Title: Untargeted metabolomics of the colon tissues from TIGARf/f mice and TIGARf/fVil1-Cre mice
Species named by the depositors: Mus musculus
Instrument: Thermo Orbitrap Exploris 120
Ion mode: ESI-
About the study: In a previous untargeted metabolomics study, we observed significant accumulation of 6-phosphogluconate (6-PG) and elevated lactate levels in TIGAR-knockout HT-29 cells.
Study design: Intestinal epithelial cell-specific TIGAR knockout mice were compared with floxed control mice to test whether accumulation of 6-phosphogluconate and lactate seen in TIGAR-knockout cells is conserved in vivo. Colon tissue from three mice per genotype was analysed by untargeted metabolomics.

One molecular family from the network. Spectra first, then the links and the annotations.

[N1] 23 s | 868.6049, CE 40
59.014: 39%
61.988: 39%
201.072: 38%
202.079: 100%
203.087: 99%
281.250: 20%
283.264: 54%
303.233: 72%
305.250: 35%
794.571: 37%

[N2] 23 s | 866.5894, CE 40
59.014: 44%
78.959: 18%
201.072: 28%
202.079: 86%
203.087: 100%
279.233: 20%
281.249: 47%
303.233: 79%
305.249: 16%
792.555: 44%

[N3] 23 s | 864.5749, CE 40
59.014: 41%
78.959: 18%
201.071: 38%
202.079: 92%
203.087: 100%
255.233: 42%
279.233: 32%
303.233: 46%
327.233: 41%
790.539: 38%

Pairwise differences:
N1 vs N2: delta m/z 2.016, +H2
N2 vs N3: delta m/z 2.014, +H2

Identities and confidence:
N2: [M+CH3COO]- of PC 18:1_20:4, C46H82NO8P (rule-based lipid annotation). Double-bond positions are not determined.
N1: PC 38:4, C46H84NO8P, [M+CH3COO]-; phosphatidylcholine by its class-specific fragments.
N3: [M+CH3COO]- of PC 38:6, C46H80NO8P (rule-based lipid annotation). Only the total of carbons and double bonds is known.
